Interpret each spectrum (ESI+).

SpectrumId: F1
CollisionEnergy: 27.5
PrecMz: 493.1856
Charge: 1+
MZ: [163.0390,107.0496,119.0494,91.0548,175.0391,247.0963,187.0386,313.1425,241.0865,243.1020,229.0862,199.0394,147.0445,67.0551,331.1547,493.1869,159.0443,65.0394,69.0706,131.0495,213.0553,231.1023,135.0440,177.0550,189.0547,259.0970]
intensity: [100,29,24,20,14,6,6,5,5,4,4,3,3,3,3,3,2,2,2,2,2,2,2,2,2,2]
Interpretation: Tentative composition C28H29O8+. Estimated probability 0.59.
Peak formulas, by exact mass: 91.0548: C7H7+; 107.0496: C7H7O+; 119.0494: C8H7O+; 163.0390: C9H7O3+; 175.0391: C10H7O3+; 187.0386: C11H7O3+; 241.0865: C15H13O3+; 243.1020: C15H15O3+; 247.0963: C14H15O4+; 493.1869: C28H29O8+ (precursor)

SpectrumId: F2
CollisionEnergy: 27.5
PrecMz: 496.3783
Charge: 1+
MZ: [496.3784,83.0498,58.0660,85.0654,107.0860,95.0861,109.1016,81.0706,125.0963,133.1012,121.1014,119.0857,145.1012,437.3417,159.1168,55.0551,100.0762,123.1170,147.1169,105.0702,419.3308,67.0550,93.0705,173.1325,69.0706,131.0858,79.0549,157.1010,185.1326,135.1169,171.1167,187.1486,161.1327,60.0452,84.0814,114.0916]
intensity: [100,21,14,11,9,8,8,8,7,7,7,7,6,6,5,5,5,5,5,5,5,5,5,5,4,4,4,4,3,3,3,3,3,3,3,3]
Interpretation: Composition C32H50NO3+; not identified further. Estimated probability 0.96.
Peak formulas, by exact mass: 55.0551: C4H7+; 58.0660: C3H8N+; 60.0452: C2H6NO+; 67.0550: C5H7+; 69.0706: C5H9+; 79.0549: C6H7+; 81.0706: C6H9+; 83.0498: C5H7O+; 84.0814: C5H10N+; 85.0654: C5H9O+; 93.0705: C7H9+; 95.0861: C7H11+; 100.0762: C5H10NO+; 105.0702: C8H9+; 107.0860: C8H11+; 109.1016: C8H13+; 114.0916: C6H12NO+; 119.0857: C9H11+; 121.1014: C9H13+; 123.1170: C9H15+; 125.0963: C8H13O+; 131.0858: C10H11+; 133.1012: C10H13+; 135.1169: C10H15+; 145.1012: C11H13+; 147.1169: C11H15+; 157.1010: C12H13+; 159.1168: C12H15+; 161.1327: C12H17+; 171.1167: C13H15+; 173.1325: C13H17+; 185.1326: C14H17+; 187.1486: C14H19+; 419.3308: C30H43O+ loss of C2H7NO2; 437.3417: C30H45O2+ loss of C2H5NO; 496.3784: C32H50NO3+ (precursor)

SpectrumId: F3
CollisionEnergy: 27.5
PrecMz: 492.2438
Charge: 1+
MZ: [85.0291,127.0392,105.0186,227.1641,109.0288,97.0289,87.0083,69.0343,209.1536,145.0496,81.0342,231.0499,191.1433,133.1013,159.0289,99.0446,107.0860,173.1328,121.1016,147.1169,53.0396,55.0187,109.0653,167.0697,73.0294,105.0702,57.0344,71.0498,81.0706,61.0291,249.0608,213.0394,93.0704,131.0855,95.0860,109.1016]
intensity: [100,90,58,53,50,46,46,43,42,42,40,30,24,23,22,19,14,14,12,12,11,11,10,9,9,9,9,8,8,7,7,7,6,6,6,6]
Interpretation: Ion C22H38NO11+, likely [M+NH4]+ of C22H34O11; structure open. Estimated probability 0.95.
Peak formulas, by exact mass: 53.0396: C4H5+; 55.0187: C3H3O+; 57.0344: C3H5O+; 61.0291: C2H5O2+; 69.0343: C4H5O+; 71.0498: C4H7O+; 73.0294: C3H5O2+; 81.0342: C5H5O+; 81.0706: C6H9+; 85.0291: C4H5O2+; 87.0083: C3H3O3+; 93.0704: C7H9+; 95.0860: C7H11+; 97.0289: C5H5O2+; 99.0446: C5H7O2+; 105.0186: C3H5O4+; 105.0702: C8H9+; 107.0860: C8H11+; 109.0288: C6H5O2+; 109.0653: C7H9O+; 109.1016: C8H13+; 121.1016: C9H13+; 127.0392: C6H7O3+; 131.0855: C10H11+; 133.1013: C10H13+; 145.0496: C6H9O4+; 147.1169: C11H15+; 159.0289: C6H7O5+; 167.0697: C9H11O3+; 173.1328: C13H17+; 191.1433: C13H19O+; 209.1536: C13H21O2+; 213.0394: C9H9O6+; 227.1641: C13H23O3+; 231.0499: C9H11O7+; 249.0608: C9H13O8+

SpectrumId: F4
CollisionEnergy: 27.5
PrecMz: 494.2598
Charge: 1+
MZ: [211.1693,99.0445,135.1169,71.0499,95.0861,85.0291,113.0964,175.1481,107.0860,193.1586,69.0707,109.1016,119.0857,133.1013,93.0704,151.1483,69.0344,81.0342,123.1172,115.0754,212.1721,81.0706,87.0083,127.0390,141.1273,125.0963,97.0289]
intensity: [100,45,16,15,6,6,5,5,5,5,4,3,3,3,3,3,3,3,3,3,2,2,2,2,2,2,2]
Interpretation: Ion C22H40NO11+, likely [M+NH4]+ of C22H36O11; structure open. Estimated probability 0.97.
Peak formulas, by exact mass: 71.0499: C4H7O+; 85.0291: C4H5O2+; 95.0861: C7H11+; 99.0445: C5H7O2+; 107.0860: C8H11+; 113.0964: C7H13O+; 135.1169: C10H15+; 175.1481: C13H19+; 193.1586: C13H21O+; 211.1693: C13H23O2+

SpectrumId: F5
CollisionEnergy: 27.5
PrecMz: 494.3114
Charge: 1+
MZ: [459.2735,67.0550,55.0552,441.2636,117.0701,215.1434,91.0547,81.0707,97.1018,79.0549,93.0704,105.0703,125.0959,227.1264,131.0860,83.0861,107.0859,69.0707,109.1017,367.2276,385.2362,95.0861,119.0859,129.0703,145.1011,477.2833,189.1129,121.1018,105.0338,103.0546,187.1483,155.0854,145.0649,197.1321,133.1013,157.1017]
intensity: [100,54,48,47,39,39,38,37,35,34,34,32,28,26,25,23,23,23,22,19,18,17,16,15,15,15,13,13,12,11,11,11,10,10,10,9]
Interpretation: Ion C27H44NO7+, likely [M+NH4]+ of C27H40O7; structure open. Estimated probability 0.90.
Peak formulas, by exact mass: 55.0552: C4H7+; 67.0550: C5H7+; 69.0707: C5H9+; 79.0549: C6H7+; 81.0707: C6H9+; 83.0861: C6H11+; 91.0547: C7H7+; 93.0704: C7H9+; 95.0861: C7H11+; 97.1018: C7H13+; 103.0546: C8H7+; 105.0338: C7H5O+; 105.0703: C8H9+; 107.0859: C8H11+; 109.1017: C8H13+; 117.0701: C9H9+; 119.0859: C9H11+; 121.1018: C9H13+; 125.0959: C8H13O+; 129.0703: C10H9+; 131.0860: C10H11+; 133.1013: C10H13+; 145.0649: C10H9O+; 145.1011: C11H13+; 155.0854: C12H11+; 157.1017: C12H13+; 187.1483: C14H19+; 189.1129: C9H17O4+; 197.1321: C15H17+; 215.1434: C15H19O+; 367.2276: C24H31O3+; 441.2636: C27H37O5+ loss of 2 H2O + NH3; 459.2735: C27H39O6+ loss of H2O + NH3

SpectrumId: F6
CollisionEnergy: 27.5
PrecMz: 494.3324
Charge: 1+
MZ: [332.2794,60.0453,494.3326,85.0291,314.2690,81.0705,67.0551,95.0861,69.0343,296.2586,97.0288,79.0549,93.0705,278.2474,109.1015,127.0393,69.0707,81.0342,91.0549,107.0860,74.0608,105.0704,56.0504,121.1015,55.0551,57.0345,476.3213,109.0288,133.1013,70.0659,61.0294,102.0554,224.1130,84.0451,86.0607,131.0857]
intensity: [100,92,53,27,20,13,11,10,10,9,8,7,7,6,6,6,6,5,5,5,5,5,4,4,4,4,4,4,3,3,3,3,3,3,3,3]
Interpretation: Ion C24H48NO9+, likely [M+H]+ of C24H47NO9; structure open. Class: Fatty Acyls. Estimated probability 0.97.
Peak formulas, by exact mass: 55.0551: C4H7+; 56.0504: C3H6N+; 60.0453: C2H6NO+; 67.0551: C5H7+; 69.0343: C4H5O+; 69.0707: C5H9+; 74.0608: C3H8NO+; 79.0549: C6H7+; 81.0342: C5H5O+; 81.0705: C6H9+; 85.0291: C4H5O2+; 91.0549: C7H7+; 93.0705: C7H9+; 95.0861: C7H11+; 97.0288: C5H5O2+; 105.0704: C8H9+; 107.0860: C8H11+; 109.1015: C8H13+; 121.1015: C9H13+; 127.0393: C6H7O3+; 296.2586: C18H34NO2+; 314.2690: C18H36NO3+; 332.2794: C18H38NO4+; 494.3326: C24H48NO9+ (precursor)

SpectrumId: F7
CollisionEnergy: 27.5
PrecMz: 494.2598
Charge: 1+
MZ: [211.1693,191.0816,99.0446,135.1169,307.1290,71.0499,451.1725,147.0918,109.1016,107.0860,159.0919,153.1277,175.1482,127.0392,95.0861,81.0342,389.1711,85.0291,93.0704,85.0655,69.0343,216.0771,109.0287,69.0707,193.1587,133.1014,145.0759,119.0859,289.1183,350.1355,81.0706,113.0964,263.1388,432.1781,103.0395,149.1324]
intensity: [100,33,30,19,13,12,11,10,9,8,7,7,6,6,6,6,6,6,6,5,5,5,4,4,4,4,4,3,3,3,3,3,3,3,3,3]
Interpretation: Ion C22H40NO11+, likely [M+NH4]+ of C22H36O11; structure open. Estimated probability 0.93.
Peak formulas, by exact mass: 69.0343: C4H5O+; 69.0707: C5H9+; 71.0499: C4H7O+; 81.0342: C5H5O+; 85.0291: C4H5O2+; 85.0655: C5H9O+; 93.0704: C7H9+; 95.0861: C7H11+; 99.0446: C5H7O2+; 107.0860: C8H11+; 109.0287: C6H5O2+; 109.1016: C8H13+; 127.0392: C6H7O3+; 135.1169: C10H15+; 153.1277: C10H17O+; 175.1482: C13H19+; 193.1587: C13H21O+; 211.1693: C13H23O2+

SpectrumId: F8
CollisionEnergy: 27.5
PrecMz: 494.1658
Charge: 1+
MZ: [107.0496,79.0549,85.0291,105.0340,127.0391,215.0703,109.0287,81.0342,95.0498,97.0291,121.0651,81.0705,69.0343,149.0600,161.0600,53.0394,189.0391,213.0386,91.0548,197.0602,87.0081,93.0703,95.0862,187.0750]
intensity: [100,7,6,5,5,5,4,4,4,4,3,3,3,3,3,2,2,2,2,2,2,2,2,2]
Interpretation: Ion C23H28NO11+, likely [M+NH4]+ of C23H24O11; structure open. Class: Organooxygen compounds. Estimated probability 0.96.
Peak formulas, by exact mass: 79.0549: C6H7+; 81.0342: C5H5O+; 85.0291: C4H5O2+; 105.0340: C7H5O+; 107.0496: C7H7O+; 109.0287: C6H5O2+; 127.0391: C6H7O3+; 215.0703: C13H11O3+
Chance of each structure for C23H24O11 [M+NH4]+: O=C(O)CC(=O)OCC1OC(Oc2ccccc2COC(=O)c2ccccc2)C(O)C(O)C1O (in silico): 0.16; not listed: 0.84

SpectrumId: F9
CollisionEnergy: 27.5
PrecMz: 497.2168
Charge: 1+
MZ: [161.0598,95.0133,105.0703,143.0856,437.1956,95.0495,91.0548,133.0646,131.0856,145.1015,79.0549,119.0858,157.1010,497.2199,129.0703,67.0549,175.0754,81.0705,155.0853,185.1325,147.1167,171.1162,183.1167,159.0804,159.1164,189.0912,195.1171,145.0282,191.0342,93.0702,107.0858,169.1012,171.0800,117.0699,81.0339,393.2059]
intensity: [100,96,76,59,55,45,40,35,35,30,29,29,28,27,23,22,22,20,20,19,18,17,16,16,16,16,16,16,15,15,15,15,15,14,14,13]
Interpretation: Composition C28H33O8+; not identified further. Estimated probability 0.99.
Peak formulas, by exact mass: 67.0549: C5H7+; 79.0549: C6H7+; 81.0339: C5H5O+; 81.0705: C6H9+; 91.0548: C7H7+; 93.0702: C7H9+; 95.0133: C5H3O2+; 95.0495: C6H7O+; 105.0703: C8H9+; 107.0858: C8H11+; 117.0699: C9H9+; 119.0858: C9H11+; 129.0703: C10H9+; 131.0856: C10H11+; 133.0646: C9H9O+; 143.0856: C11H11+; 145.0282: C9H5O2+; 145.1015: C11H13+; 147.1167: C11H15+; 155.0853: C12H11+; 157.1010: C12H13+; 159.0804: C11H11O+; 159.1164: C12H15+; 161.0598: C10H9O2+; 169.1012: C13H13+; 171.0800: C12H11O+; 171.1162: C13H15+; 175.0754: C11H11O2+; 183.1167: C14H15+; 185.1325: C14H17+; 189.0912: C12H13O2+; 191.0342: C10H7O4+; 195.1171: C15H15+; 393.2059: C25H29O4+; 437.1956: C26H29O6+ loss of C2H4O2; 497.2199: C28H33O8+ (precursor)

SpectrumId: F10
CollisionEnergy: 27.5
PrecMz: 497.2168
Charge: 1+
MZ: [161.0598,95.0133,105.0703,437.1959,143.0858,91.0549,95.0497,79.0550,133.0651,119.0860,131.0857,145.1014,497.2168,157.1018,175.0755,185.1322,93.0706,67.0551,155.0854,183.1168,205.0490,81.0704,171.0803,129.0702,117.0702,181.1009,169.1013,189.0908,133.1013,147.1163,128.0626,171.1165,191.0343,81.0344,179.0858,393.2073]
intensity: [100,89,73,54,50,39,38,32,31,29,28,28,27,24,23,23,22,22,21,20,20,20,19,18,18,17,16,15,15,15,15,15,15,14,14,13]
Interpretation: Composition C28H33O8+; not identified further. Estimated probability 0.99.
Peak formulas, by exact mass: 67.0551: C5H7+; 79.0550: C6H7+; 81.0344: C5H5O+; 81.0704: C6H9+; 91.0549: C7H7+; 93.0706: C7H9+; 95.0133: C5H3O2+; 95.0497: C6H7O+; 105.0703: C8H9+; 117.0702: C9H9+; 119.0860: C9H11+; 128.0626: C10H8+•; 129.0702: C10H9+; 131.0857: C10H11+; 133.0651: C9H9O+; 133.1013: C10H13+; 143.0858: C11H11+; 145.1014: C11H13+; 147.1163: C11H15+; 155.0854: C12H11+; 157.1018: C12H13+; 161.0598: C10H9O2+; 169.1013: C13H13+; 171.0803: C12H11O+; 171.1165: C13H15+; 175.0755: C11H11O2+; 179.0858: C14H11+; 181.1009: C14H13+; 183.1168: C14H15+; 185.1322: C14H17+; 189.0908: C12H13O2+; 191.0343: C10H7O4+; 205.0490: C11H9O4+; 393.2073: C25H29O4+; 437.1959: C26H29O6+ loss of C2H4O2; 497.2168: C28H33O8+ (precursor)

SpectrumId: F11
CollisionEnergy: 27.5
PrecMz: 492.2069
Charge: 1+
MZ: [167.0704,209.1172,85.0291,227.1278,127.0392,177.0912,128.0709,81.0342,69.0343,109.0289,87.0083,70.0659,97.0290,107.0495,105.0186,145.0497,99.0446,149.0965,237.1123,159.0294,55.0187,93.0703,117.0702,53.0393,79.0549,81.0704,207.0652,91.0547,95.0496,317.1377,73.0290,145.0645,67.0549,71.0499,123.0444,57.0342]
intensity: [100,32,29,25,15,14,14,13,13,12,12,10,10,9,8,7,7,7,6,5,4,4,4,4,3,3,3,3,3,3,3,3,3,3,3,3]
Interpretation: Ion C21H34NO12+, likely [M+NH4]+ of C21H30O12; structure open. Estimated probability 0.98.
Peak formulas, by exact mass: 55.0187: C3H3O+; 69.0343: C4H5O+; 81.0342: C5H5O+; 85.0291: C4H5O2+; 87.0083: C3H3O3+; 93.0703: C7H9+; 97.0290: C5H5O2+; 99.0446: C5H7O2+; 105.0186: C3H5O4+; 107.0495: C7H7O+; 109.0289: C6H5O2+; 127.0392: C6H7O3+; 145.0497: C6H9O4+; 149.0965: C10H13O+; 159.0294: C6H7O5+; 167.0704: C9H11O3+; 177.0912: C11H13O2+; 209.1172: C12H17O3+; 227.1278: C12H19O4+; 237.1123: C13H17O4+

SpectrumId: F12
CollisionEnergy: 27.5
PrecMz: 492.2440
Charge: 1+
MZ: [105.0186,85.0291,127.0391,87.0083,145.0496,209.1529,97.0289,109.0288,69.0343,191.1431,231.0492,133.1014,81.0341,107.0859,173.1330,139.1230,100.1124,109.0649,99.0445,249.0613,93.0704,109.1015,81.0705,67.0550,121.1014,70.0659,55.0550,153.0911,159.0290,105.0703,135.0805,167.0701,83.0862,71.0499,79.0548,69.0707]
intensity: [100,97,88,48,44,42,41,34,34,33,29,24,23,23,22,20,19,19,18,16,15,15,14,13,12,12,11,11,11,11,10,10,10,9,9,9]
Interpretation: Ion C22H38NO11+, likely [M+NH4]+ of C22H34O11; structure open. Estimated probability 0.96.
Peak formulas, by exact mass: 55.0550: C4H7+; 67.0550: C5H7+; 69.0343: C4H5O+; 69.0707: C5H9+; 71.0499: C4H7O+; 79.0548: C6H7+; 81.0341: C5H5O+; 81.0705: C6H9+; 83.0862: C6H11+; 85.0291: C4H5O2+; 87.0083: C3H3O3+; 93.0704: C7H9+; 97.0289: C5H5O2+; 99.0445: C5H7O2+; 105.0186: C3H5O4+; 105.0703: C8H9+; 107.0859: C8H11+; 109.0288: C6H5O2+; 109.0649: C7H9O+; 109.1015: C8H13+; 121.1014: C9H13+; 127.0391: C6H7O3+; 133.1014: C10H13+; 135.0805: C9H11O+; 145.0496: C6H9O4+; 153.0911: C9H13O2+; 159.0290: C6H7O5+; 167.0701: C9H11O3+; 173.1330: C13H17+; 191.1431: C13H19O+; 249.0613: C9H13O8+

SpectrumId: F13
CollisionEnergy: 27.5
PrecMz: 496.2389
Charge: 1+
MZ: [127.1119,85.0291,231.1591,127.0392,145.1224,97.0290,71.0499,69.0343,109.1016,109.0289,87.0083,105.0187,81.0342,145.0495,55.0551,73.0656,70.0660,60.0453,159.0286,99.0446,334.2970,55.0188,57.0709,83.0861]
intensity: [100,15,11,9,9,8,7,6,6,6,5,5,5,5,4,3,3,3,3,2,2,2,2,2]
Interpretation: Ion C21H38NO12+, likely [M+NH4]+ of C21H34O12; structure open. Estimated probability 0.97.
Peak formulas, by exact mass: 69.0343: C4H5O+; 71.0499: C4H7O+; 81.0342: C5H5O+; 85.0291: C4H5O2+; 87.0083: C3H3O3+; 97.0290: C5H5O2+; 105.0187: C3H5O4+; 109.0289: C6H5O2+; 109.1016: C8H13+; 127.0392: C6H7O3+; 127.1119: C8H15O+; 145.0495: C6H9O4+; 145.1224: C8H17O2+; 231.1591: C12H23O4+

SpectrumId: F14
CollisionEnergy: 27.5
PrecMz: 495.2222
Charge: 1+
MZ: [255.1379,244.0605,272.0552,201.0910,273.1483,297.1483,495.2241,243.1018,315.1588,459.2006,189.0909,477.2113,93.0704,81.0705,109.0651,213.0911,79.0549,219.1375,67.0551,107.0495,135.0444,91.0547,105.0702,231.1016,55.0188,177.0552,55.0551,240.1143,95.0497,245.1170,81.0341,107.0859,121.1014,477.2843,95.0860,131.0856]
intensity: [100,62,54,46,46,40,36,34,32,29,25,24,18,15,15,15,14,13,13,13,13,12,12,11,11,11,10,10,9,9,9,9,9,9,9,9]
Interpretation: Composition C25H35O10+; not identified further. Estimated probability 0.92.
Peak formulas, by exact mass: 55.0188: C3H3O+; 55.0551: C4H7+; 67.0551: C5H7+; 79.0549: C6H7+; 81.0341: C5H5O+; 81.0705: C6H9+; 91.0547: C7H7+; 93.0704: C7H9+; 95.0497: C6H7O+; 95.0860: C7H11+; 105.0702: C8H9+; 107.0495: C7H7O+; 107.0859: C8H11+; 109.0651: C7H9O+; 121.1014: C9H13+; 131.0856: C10H11+; 135.0444: C8H7O2+; 177.0552: C10H9O3+; 189.0909: C12H13O2+; 201.0910: C13H13O2+; 213.0911: C14H13O2+; 219.1375: C14H19O2+; 231.1016: C14H15O3+; 240.1143: C16H16O2+•; 243.1018: C15H15O3+; 245.1170: C15H17O3+; 255.1379: C17H19O2+; 273.1483: C17H21O3+; 297.1483: C19H21O3+; 315.1588: C19H23O4+; 477.2113: C25H33O9+ loss of H2O; 495.2241: C25H35O10+ (precursor)

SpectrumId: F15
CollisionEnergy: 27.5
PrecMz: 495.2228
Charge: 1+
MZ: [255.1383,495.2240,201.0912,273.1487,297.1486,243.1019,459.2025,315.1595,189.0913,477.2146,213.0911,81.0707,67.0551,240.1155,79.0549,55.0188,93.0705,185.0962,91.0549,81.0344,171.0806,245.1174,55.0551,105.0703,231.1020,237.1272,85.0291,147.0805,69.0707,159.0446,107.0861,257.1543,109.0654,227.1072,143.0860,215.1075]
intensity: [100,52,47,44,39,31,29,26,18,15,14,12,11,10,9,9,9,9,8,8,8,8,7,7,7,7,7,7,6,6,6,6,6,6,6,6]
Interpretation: Composition C25H35O10+; not identified further. Estimated probability 0.92.
Peak formulas, by exact mass: 55.0188: C3H3O+; 55.0551: C4H7+; 67.0551: C5H7+; 69.0707: C5H9+; 79.0549: C6H7+; 81.0344: C5H5O+; 81.0707: C6H9+; 85.0291: C4H5O2+; 91.0549: C7H7+; 93.0705: C7H9+; 105.0703: C8H9+; 107.0861: C8H11+; 109.0654: C7H9O+; 143.0860: C11H11+; 147.0805: C10H11O+; 159.0446: C10H7O2+; 171.0806: C12H11O+; 185.0962: C13H13O+; 189.0913: C12H13O2+; 201.0912: C13H13O2+; 213.0911: C14H13O2+; 215.1075: C14H15O2+; 227.1072: C15H15O2+; 231.1020: C14H15O3+; 237.1272: C17H17O+; 243.1019: C15H15O3+; 245.1174: C15H17O3+; 255.1383: C17H19O2+; 257.1543: C17H21O2+; 273.1487: C17H21O3+; 297.1486: C19H21O3+; 315.1595: C19H23O4+; 459.2025: C25H31O8+ loss of 2 H2O; 495.2240: C25H35O10+ (precursor)

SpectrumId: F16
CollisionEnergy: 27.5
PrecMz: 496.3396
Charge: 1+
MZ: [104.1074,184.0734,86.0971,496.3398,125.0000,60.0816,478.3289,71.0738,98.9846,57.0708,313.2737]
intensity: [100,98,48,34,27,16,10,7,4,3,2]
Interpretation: Lipid: LPC 16:0 (C24H50NO7P, [M+H]+). Branching and the place of the chain on the backbone are not determined.
Peak formulas, by exact mass: 60.0816: C3H10N+; 86.0971: C5H12N+; 104.1074: C5H14NO+; 125.0000: C2H6O4P+; 184.0734: C5H15NO4P+; 478.3289: C24H49NO6P+ loss of H2O; 496.3398: C24H51NO7P+ (precursor)

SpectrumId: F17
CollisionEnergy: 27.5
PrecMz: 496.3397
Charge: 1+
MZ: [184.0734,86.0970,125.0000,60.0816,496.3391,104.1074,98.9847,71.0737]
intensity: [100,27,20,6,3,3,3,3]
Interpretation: LPC 16:0, C24H50NO7P, [M+H]+; lysophosphatidylcholine by its class-specific fragments. Branching and the place of the chain on the backbone are not determined.
Peak formulas, by exact mass: 60.0816: C3H10N+; 86.0970: C5H12N+; 125.0000: C2H6O4P+; 184.0734: C5H15NO4P+; 496.3391: C24H51NO7P+ (precursor)

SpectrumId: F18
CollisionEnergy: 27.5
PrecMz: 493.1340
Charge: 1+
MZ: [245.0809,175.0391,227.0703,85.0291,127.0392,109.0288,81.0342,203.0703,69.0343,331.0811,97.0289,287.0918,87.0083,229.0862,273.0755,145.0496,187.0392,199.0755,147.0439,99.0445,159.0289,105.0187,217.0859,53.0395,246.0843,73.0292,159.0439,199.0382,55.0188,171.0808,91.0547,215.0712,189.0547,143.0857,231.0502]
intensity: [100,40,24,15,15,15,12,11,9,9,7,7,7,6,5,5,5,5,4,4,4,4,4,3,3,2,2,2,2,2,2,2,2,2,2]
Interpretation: Composition C23H25O12+; not identified further. Class: Coumarins and derivatives. Estimated probability 0.99.
Peak formulas, by exact mass: 69.0343: C4H5O+; 81.0342: C5H5O+; 85.0291: C4H5O2+; 87.0083: C3H3O3+; 97.0289: C5H5O2+; 99.0445: C5H7O2+; 109.0288: C6H5O2+; 127.0392: C6H7O3+; 145.0496: C6H9O4+; 147.0439: C9H7O2+; 159.0289: C6H7O5+; 175.0391: C10H7O3+; 187.0392: C11H7O3+; 199.0755: C13H11O2+; 203.0703: C12H11O3+; 227.0703: C14H11O3+; 229.0862: C14H13O3+; 245.0809: C14H13O4+; 273.0755: C15H13O5+; 287.0918: C16H15O5+; 331.0811: C17H15O7+

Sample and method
Organism listed for the study: Citrus trifoliata
MS platform: Q Exactive
Dataset: Reference metabolome of Citrus trifoliata, several tissues, redundant spectra removed
